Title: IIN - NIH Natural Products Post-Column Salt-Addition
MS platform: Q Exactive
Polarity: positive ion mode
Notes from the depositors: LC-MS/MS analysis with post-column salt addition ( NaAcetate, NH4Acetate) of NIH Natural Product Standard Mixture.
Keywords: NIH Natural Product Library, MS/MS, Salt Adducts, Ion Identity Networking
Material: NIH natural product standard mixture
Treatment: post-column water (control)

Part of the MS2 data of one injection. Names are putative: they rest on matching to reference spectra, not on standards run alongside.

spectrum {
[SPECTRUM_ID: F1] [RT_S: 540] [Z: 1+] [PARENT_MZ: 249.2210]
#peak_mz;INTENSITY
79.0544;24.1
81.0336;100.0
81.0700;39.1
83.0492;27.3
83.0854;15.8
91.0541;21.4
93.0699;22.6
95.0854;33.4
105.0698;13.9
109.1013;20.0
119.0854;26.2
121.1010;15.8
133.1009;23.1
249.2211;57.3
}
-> The ion is C17H29O+.
Peaks:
  79.0544 C6H7+
  81.0336 C5H5O+
  81.0700 C6H9+
  83.0492 C5H7O+
  83.0854 C6H11+
  91.0541 C7H7+
  93.0699 C7H9+
  95.0854 C7H11+
  105.0698 C8H9+
  109.1013 C8H13+
  119.0854 C9H11+
  121.1010 C9H13+
  133.1009 C10H13+
  249.2211 C17H29O+ precursor

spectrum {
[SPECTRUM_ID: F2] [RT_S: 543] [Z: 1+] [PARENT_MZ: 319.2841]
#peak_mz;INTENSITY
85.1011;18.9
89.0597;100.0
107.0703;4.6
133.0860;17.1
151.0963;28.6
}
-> C18H38O4, [M+H]+: Triethylene Glycol Monododecyl Ether or an isomer (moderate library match). CCCCCCCCCCCCOCCOCCOCCO Branching and double-bond position are not determined by this spectrum.
Peaks:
  85.1011 C6H13+
  107.0703 C4H11O3+
  151.0963 C6H15O4+

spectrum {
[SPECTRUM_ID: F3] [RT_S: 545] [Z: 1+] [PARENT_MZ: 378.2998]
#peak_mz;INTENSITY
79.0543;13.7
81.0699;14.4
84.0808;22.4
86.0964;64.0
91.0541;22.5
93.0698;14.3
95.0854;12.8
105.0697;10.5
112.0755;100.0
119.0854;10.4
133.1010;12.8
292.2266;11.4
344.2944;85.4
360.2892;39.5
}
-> The ion is C23H40NO3+. Class: Piperidines.
Peaks:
  79.0543 C6H7+
  81.0699 C6H9+
  84.0808 C5H10N+
  86.0964 C5H12N+
  91.0541 C7H7+
  93.0698 C7H9+
  95.0854 C7H11+
  105.0697 C8H9+
  112.0755 C6H10NO+
  119.0854 C9H11+
  133.1010 C10H13+
  292.2266 C18H30NO2+
  360.2892 C23H38NO2+

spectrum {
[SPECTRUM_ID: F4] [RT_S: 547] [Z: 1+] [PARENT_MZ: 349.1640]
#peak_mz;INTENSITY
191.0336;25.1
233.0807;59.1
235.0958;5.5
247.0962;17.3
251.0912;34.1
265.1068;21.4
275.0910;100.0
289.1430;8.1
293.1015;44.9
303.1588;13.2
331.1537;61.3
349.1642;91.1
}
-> The ion is C19H25O6+.
Peaks:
  191.0336 C10H7O4+
  233.0807 C13H13O4+
  235.0958 C13H15O4+
  247.0962 C14H15O4+
  251.0912 C13H15O5+
  265.1068 C14H17O5+
  275.0910 C15H15O5+
  289.1430 C17H21O4+
  293.1015 C15H17O6+
  303.1588 C18H23O4+
  331.1537 C19H23O5+
  349.1642 C19H25O6+ precursor

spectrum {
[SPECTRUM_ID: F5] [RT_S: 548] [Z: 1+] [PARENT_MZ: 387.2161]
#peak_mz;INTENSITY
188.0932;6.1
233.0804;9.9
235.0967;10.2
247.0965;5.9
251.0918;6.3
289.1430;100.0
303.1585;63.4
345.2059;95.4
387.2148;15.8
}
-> The ion is C23H31O5+. Class: Benzopyrans.
Possible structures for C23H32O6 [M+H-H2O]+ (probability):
  CCCC(CC(=O)O)c1c(OC)c(CC=C(C)C)c(O)c2c1OC(C)C(C)C2=O (30%)
  none of these (70%)
Peaks:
  233.0804 C13H13O4+
  235.0967 C13H15O4+
  247.0965 C14H15O4+
  251.0918 C13H15O5+
  289.1430 C17H21O4+
  303.1585 C18H23O4+
  345.2059 C21H29O4+
  387.2148 C23H31O5+ precursor

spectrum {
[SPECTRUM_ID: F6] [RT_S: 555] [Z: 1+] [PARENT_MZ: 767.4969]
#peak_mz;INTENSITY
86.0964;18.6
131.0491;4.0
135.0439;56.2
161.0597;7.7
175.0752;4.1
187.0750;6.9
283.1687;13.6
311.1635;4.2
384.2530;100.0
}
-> The ion is C48H67N2O6+. Class: Benzodioxoles.
Peaks:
  86.0964 C5H12N+
  131.0491 C9H7O+
  135.0439 C8H7O2+
  161.0597 C10H9O2+
  175.0752 C11H11O2+
  187.0750 C12H11O2+
  283.1687 C19H23O2+
  311.1635 C20H23O3+
  384.2530 C24H34NO3+

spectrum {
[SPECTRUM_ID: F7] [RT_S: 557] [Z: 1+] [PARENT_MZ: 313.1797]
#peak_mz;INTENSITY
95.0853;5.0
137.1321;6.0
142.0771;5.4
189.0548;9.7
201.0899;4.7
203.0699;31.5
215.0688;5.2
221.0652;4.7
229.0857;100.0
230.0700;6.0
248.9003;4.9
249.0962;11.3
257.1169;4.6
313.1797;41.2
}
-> Ion C20H25O3+, likely [M+H]+ of C20H24O3; structure open.
Possible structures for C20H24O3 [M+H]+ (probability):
  CC(C)=CCCC1(C)c2c(c3c(C)cccc3oc2=O)OC1C (27%)
  C=CC1(C)CC(CC(C)C)Oc2c1c(=O)oc1cccc(C)c21 (in silico) (3%)
  none of these (70%)
Peaks:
  95.0853 C7H11+
  137.1321 C10H17+
  189.0548 C11H9O3+
  201.0899 C13H13O2+
  203.0699 C12H11O3+
  229.0857 C14H13O3+
  257.1169 C16H17O3+
  313.1797 C20H25O3+ precursor

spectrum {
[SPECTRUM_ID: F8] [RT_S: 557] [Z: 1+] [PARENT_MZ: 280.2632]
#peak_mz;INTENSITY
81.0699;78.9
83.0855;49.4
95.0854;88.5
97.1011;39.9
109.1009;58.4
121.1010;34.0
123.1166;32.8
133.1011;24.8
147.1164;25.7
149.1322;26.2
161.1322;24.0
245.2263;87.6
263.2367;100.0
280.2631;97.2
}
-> The ion is C18H34NO+. Class: Fatty Acyls.
Peaks:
  81.0699 C6H9+
  83.0855 C6H11+
  95.0854 C7H11+
  97.1011 C7H13+
  109.1009 C8H13+
  121.1010 C9H13+
  123.1166 C9H15+
  133.1011 C10H13+
  147.1164 C11H15+
  149.1322 C11H17+
  245.2263 C18H29+
  263.2367 C18H31O+
  280.2631 C18H34NO+ precursor

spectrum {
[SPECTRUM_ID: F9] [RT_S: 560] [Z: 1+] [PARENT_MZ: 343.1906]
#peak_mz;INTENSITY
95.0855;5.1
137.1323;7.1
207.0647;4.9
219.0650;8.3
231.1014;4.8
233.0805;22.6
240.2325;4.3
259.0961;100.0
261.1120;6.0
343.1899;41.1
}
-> Ion C21H27O4+, likely [M+H]+ of C21H26O4; structure open.
Possible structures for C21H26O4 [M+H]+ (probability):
  COc1cc(C)c2c3c(c(=O)oc2c1)C(C)(CCC=C(C)C)C(C)O3 (in silico) (18%)
  C=CC(C)(CCC=C(C)C)c1c(OC)cc(OC)c2ccc(=O)oc12 (in silico) (3%)
  none of these (79%)
Peaks:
  95.0855 C7H11+
  137.1323 C10H17+
  207.0647 C11H11O4+
  219.0650 C12H11O4+
  231.1014 C14H15O3+
  233.0805 C13H13O4+
  259.0961 C15H15O4+
  261.1120 C15H17O4+
  343.1899 C21H27O4+ precursor

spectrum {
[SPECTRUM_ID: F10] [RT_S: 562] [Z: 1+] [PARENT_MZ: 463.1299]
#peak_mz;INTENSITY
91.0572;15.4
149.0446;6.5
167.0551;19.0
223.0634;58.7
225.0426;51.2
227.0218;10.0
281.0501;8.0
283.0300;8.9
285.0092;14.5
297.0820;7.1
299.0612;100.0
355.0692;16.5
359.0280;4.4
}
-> The ion is C23H22F3N2O3S+.
Peaks:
  91.0572 C4H11S+
  297.0820 C20H10FN2+
  299.0612 C16H13NO3S+•
  355.0692 C19H10F3N2O2+

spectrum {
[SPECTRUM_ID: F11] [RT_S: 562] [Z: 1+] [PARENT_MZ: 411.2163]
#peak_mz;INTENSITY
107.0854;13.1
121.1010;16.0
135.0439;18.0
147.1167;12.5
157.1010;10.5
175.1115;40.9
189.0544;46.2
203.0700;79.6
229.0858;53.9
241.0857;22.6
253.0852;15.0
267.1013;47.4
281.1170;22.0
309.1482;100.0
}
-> Ion formula probably C25H31O5+.
Peaks:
  107.0854 C8H11+
  121.1010 C9H13+
  135.0439 C8H7O2+
  147.1167 C11H15+
  157.1010 C12H13+
  175.1115 C12H15O+
  189.0544 C11H9O3+
  203.0700 C12H11O3+
  229.0858 C14H13O3+
  241.0857 C15H13O3+
  253.0852 C16H13O3+
  267.1013 C17H15O3+
  281.1170 C18H17O3+
  309.1482 C20H21O3+

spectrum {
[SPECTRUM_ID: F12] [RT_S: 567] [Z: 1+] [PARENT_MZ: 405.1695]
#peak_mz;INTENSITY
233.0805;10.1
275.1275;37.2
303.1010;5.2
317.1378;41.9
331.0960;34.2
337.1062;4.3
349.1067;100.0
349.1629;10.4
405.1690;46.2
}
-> The ion is C25H25O5+. Class: Isoflavonoids.
Peaks:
  233.0805 C13H13O4+
  275.1275 C16H19O4+
  303.1010 C20H15O3+
  317.1378 C18H21O5+
  331.0960 C21H15O4+
  337.1062 C20H17O5+
  349.1067 C21H17O5+
  405.1690 C25H25O5+ precursor

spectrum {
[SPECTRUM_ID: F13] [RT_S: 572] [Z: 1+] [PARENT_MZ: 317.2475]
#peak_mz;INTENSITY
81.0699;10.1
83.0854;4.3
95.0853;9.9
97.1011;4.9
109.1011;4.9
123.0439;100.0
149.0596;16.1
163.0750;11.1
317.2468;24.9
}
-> The ion is C21H33O2+.
Peaks:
  81.0699 C6H9+
  83.0854 C6H11+
  95.0853 C7H11+
  97.1011 C7H13+
  109.1011 C8H13+
  123.0439 C7H7O2+
  149.0596 C9H9O2+
  163.0750 C10H11O2+
  317.2468 C21H33O2+ precursor

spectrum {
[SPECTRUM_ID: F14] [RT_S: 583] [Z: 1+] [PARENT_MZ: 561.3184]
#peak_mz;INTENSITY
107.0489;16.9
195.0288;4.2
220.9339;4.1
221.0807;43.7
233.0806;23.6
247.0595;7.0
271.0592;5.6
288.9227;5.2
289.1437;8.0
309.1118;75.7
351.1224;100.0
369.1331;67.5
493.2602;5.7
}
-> Ion C35H45O6+, likely [M+H]+ of C35H44O6; structure open. Class: Phenylpropanoic acids.
Possible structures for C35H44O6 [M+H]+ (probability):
  Brasiliensophyllic acid b, C=C(C)C1CC(CC2(CC=C(C)C)C(=O)C3=C(OC(C)C(C)C3=O)C(C(CC(=O)O)c3ccccc3)=C2O)C1(C)C (29%)
  C=C(C)C(CC=C(C)C)CC1(CC=C(C)C)C(=O)C(C(CC(=O)O)c2ccccc2)=C(O)C2=C1OC(C)C(C)C2=O (22%)
  none of these (49%)
Peaks:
  107.0489 C7H7O+
  195.0288 C9H7O5+
  221.0807 C12H13O4+
  233.0806 C13H13O4+
  247.0595 C13H11O5+
  271.0592 C15H11O5+
  289.1437 C17H21O4+
  309.1118 C19H17O4+
  351.1224 C21H19O5+
  369.1331 C21H21O6+

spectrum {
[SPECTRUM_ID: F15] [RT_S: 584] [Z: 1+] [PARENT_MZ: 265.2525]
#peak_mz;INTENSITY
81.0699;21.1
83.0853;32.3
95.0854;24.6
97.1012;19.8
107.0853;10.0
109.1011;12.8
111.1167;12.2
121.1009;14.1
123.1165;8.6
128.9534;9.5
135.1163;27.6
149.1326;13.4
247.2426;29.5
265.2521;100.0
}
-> The ion is C18H33O+. Class: Fatty Acyls.
Peaks:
  81.0699 C6H9+
  83.0853 C6H11+
  95.0854 C7H11+
  97.1012 C7H13+
  107.0853 C8H11+
  109.1011 C8H13+
  111.1167 C8H15+
  121.1009 C9H13+
  123.1165 C9H15+
  135.1163 C10H15+
  149.1326 C11H17+
  247.2426 C18H31+
  265.2521 C18H33O+ precursor

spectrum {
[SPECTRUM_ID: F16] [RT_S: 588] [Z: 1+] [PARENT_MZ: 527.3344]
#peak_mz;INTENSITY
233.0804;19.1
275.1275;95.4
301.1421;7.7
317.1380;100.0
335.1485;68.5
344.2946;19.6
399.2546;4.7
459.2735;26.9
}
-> Ion C32H47O6+, likely [M+H]+ of C32H46O6; structure open.
Possible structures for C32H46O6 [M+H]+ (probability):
  C=C(C)C(CC=C(C)C)CC1(CC=C(C)C)C(=O)C2=C(OC(C)C(C)C2=O)C(C(CCC)CC(=O)O)=C1O (45%)
  Inophylloidic acid, C=C(C)CCC1(CC2CC(C(=C)C)C2(C)C)C(=O)C(C(CCC)CC(=O)O)=C2OC(C)C(C)C(=O)C2=C1O (14%)
  C=C(C)CCC(CC1(CC=C(C)C)C(=O)C(C(CCC)CC(=O)O)=C(O)C2=C1OC(C)C(C)C2=O)C(=C)C (12%)
  none of these (29%)
Peaks:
  233.0804 C13H13O4+
  275.1275 C16H19O4+
  317.1380 C18H21O5+
  335.1485 C18H23O6+
  459.2735 C27H39O6+

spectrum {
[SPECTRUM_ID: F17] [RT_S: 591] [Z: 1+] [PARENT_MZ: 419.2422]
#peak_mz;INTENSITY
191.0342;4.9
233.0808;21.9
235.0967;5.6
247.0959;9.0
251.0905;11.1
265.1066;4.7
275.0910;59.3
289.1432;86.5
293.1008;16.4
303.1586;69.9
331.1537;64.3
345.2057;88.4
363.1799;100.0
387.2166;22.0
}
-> The ion is C24H35O6+. Class: Benzopyrans.
Peaks:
  191.0342 C10H7O4+
  233.0808 C13H13O4+
  235.0967 C13H15O4+
  247.0959 C14H15O4+
  251.0905 C13H15O5+
  265.1066 C14H17O5+
  275.0910 C15H15O5+
  289.1432 C17H21O4+
  293.1008 C15H17O6+
  303.1586 C18H23O4+
  331.1537 C19H23O5+
  345.2057 C21H29O4+
  363.1799 C20H27O6+
  387.2166 C23H31O5+

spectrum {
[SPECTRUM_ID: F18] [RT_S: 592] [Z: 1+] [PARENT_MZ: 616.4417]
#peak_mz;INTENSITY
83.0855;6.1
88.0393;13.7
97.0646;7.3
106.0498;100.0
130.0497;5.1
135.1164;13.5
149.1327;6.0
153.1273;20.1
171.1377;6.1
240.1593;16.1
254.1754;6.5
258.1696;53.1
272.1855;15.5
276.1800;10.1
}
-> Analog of 3-hydroxy-2-[3-[3-(3-hydroxy-6-methylheptanoyl)oxy-6-methylheptanoyl]oxy-8-methylnonanoyl]amino]propanoic acid (CC(C)CCCCC(CC(=O)NC(CO)C(=O)O)OC(=O)CC(CCC(C)C)OC(=O)CC(O)CCC(C)C); mass difference +56.0626, +C4H8. Ion C33H62NO9+, neutral C33H61NO9. Treat the relationship as a lead only.
Peaks:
  83.0855 C6H11+
  88.0393 C3H6NO2+
  97.0646 C6H9O+
  106.0498 C3H8NO3+
  130.0497 C5H8NO3+
  135.1164 C10H15+
  149.1327 C11H17+
  153.1273 C10H17O+
  171.1377 C10H19O2+
  240.1593 C13H22NO3+
  258.1696 C13H24NO4+
  276.1800 C13H26NO5+

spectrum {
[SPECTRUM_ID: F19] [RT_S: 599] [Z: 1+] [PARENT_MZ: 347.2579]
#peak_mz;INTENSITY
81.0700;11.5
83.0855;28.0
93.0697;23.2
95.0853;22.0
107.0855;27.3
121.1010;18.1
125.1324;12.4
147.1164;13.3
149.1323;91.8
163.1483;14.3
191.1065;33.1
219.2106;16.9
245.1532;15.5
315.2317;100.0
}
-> The ion is C22H35O3+.
Peaks:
  81.0700 C6H9+
  83.0855 C6H11+
  93.0697 C7H9+
  95.0853 C7H11+
  107.0855 C8H11+
  121.1010 C9H13+
  125.1324 C9H17+
  147.1164 C11H15+
  149.1323 C11H17+
  163.1483 C12H19+
  191.1065 C12H15O2+
  219.2106 C16H27+
  245.1532 C16H21O2+
  315.2317 C21H31O2+

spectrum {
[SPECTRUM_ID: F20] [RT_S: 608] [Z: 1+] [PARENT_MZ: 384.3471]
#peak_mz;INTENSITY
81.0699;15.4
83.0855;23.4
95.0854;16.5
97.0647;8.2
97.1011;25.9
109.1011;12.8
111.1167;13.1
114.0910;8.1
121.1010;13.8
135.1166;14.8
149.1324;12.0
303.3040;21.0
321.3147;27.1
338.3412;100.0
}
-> Ion C23H46NO3+, likely [M+H]+ of C23H45NO3; structure open.
Possible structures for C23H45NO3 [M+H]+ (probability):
  23-amino-23-oxotricosanoic acid, NC(=O)CCCCCCCCCCCCCCCCCCCCCC(=O)O (14%)
  none of these (86%)
Peaks:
  81.0699 C6H9+
  83.0855 C6H11+
  95.0854 C7H11+
  97.0647 C6H9O+
  97.1011 C7H13+
  109.1011 C8H13+
  111.1167 C8H15+
  114.0910 C6H12NO+
  121.1010 C9H13+
  135.1166 C10H15+
  149.1324 C11H17+
  303.3040 C22H39+
  321.3147 C22H41O+
  338.3412 C22H44NO+

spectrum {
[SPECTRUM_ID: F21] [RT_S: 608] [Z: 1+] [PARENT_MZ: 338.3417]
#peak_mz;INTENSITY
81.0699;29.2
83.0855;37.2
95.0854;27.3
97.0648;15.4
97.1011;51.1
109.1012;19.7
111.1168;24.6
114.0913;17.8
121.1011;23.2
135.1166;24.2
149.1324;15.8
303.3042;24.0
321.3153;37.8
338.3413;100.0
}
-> The ion is C22H44NO+. Class: Fatty Acyls. Co-elutes with F20, which gives this ion as a fragment: possibly formed in the source.
Peaks:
  81.0699 C6H9+
  83.0855 C6H11+
  95.0854 C7H11+
  97.0648 C6H9O+
  97.1011 C7H13+
  109.1012 C8H13+
  111.1168 C8H15+
  114.0913 C6H12NO+
  121.1011 C9H13+
  135.1166 C10H15+
  149.1324 C11H17+
  303.3042 C22H39+
  321.3153 C22H41O+
  338.3413 C22H44NO+ precursor

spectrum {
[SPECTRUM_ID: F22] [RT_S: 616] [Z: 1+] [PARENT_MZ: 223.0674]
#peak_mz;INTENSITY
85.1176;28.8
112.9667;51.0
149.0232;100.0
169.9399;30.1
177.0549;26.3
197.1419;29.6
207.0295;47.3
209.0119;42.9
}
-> No annotation.

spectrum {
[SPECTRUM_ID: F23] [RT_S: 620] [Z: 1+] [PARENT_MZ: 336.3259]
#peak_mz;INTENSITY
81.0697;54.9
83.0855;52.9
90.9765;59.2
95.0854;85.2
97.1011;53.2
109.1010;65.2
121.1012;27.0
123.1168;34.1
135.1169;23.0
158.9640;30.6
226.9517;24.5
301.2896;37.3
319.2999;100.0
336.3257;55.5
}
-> Ion C22H42NO+, likely [M+H]+ of C22H41NO; structure open.
Peaks:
  81.0697 C6H9+
  83.0855 C6H11+
  95.0854 C7H11+
  97.1011 C7H13+
  109.1010 C8H13+
  121.1012 C9H13+
  123.1168 C9H15+
  135.1169 C10H15+
  301.2896 C22H37+
  319.2999 C22H39O+
  336.3257 C22H42NO+ precursor

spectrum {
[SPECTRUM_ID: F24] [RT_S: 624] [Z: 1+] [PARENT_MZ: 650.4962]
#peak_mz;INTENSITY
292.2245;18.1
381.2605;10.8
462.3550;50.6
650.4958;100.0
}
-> Ion C36H69NNaO7+, likely [M+Na]+ of C36H69NO7; structure open. Class: Fatty Acyls.
Peaks:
  292.2245 C16H31NNaO2+
  381.2605 C20H38NaO5+
  462.3550 C26H49NNaO4+
  650.4958 C36H69NNaO7+ precursor

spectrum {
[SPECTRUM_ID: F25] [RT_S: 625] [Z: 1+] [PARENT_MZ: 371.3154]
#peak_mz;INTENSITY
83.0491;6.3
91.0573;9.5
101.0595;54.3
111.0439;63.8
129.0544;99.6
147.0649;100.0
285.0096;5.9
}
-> C22H42O4, [M+H]+: Di(2-ethylhexyl) adipate or an isomer (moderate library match). C(CCCC(=O)OCC(CC)CCCC)C(=O)OCC(CC)CCCC. Belongs to Fatty Acyls.
Peaks:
  101.0595 C5H9O2+
  111.0439 C6H7O2+
  129.0544 C6H9O3+
  147.0649 C6H11O4+

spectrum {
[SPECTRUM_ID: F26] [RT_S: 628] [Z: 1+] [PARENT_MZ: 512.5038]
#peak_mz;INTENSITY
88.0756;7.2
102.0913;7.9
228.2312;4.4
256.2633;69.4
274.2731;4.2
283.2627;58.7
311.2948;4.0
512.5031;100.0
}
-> The ion is C32H66NO3+.
Peaks:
  88.0756 C4H10NO+
  102.0913 C5H12NO+
  228.2312 C14H30NO+
  256.2633 C16H34NO+
  274.2731 C16H36NO2+
  283.2627 C18H35O2+
  311.2948 C20H39O2+
  512.5031 C32H66NO3+ precursor

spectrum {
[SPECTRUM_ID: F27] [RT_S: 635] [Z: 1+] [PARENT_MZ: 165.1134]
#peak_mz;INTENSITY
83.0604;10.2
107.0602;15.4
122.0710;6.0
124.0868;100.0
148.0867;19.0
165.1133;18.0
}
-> The ion is C8H13N4+.
Peaks:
  83.0604 C4H7N2+
  107.0602 C6H7N2+
  122.0710 C6H8N3+
  124.0868 C6H10N3+
  148.0867 C8H10N3+
  165.1133 C8H13N4+ precursor

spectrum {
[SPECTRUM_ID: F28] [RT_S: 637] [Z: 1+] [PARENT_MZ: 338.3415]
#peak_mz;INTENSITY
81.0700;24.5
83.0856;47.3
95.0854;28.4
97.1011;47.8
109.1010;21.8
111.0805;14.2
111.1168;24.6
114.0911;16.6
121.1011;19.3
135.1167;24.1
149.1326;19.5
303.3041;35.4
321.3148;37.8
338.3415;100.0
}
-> Ion C22H44NO+, likely [M+H]+ of C22H43NO; structure open. Class: Fatty Acyls.
Peaks:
  81.0700 C6H9+
  83.0856 C6H11+
  95.0854 C7H11+
  97.1011 C7H13+
  109.1010 C8H13+
  111.0805 C7H11O+
  111.1168 C8H15+
  114.0911 C6H12NO+
  121.1011 C9H13+
  135.1167 C10H15+
  149.1326 C11H17+
  303.3041 C22H39+
  321.3148 C22H41O+
  338.3415 C22H44NO+ precursor

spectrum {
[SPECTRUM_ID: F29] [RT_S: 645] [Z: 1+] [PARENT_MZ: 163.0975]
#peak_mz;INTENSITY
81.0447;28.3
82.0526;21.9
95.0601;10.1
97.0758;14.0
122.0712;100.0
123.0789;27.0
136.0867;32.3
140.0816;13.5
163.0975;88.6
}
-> The ion is C8H11N4+.
Peaks:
  81.0447 C4H5N2+
  95.0601 C5H7N2+
  97.0758 C5H9N2+
  122.0712 C6H8N3+
  123.0789 C6H9N3+•
  136.0867 C7H10N3+
  163.0975 C8H11N4+ precursor

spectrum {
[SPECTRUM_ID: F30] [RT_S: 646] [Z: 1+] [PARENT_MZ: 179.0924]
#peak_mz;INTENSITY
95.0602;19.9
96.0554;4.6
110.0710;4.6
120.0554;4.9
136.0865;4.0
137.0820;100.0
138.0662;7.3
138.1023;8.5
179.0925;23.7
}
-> The ion is C8H11N4O+.
Peaks:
  95.0602 C5H7N2+
  96.0554 C4H6N3+
  110.0710 C5H8N3+
  120.0554 C6H6N3+
  136.0865 C7H10N3+
  137.0820 C6H9N4+
  138.0662 C6H8N3O+
  179.0925 C8H11N4O+ precursor

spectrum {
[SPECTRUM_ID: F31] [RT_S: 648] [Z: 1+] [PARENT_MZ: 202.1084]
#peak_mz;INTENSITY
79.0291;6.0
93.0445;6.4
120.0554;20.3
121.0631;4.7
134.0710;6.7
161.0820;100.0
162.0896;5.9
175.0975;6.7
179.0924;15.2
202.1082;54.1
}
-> The ion is C10H12N5+.
Peaks:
  79.0291 C4H3N2+
  93.0445 C5H5N2+
  120.0554 C6H6N3+
  134.0710 C7H8N3+
  161.0820 C8H9N4+
  175.0975 C9H11N4+
  202.1082 C10H12N5+ precursor

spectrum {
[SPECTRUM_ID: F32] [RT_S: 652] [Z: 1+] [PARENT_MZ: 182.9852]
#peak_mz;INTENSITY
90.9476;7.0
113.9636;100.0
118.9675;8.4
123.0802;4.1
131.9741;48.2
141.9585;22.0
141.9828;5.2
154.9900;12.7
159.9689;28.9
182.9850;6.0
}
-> Not annotated.

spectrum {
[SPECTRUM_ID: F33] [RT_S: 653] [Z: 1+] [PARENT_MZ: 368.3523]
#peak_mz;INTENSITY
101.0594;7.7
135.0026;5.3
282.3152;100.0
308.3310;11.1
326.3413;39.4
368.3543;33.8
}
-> The ion is C23H46NO2+.
Peaks:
  101.0594 C5H9O2+
  282.3152 C19H40N+
  308.3310 C21H42N+
  326.3413 C21H44NO+
  368.3543 C23H46NO2+ precursor
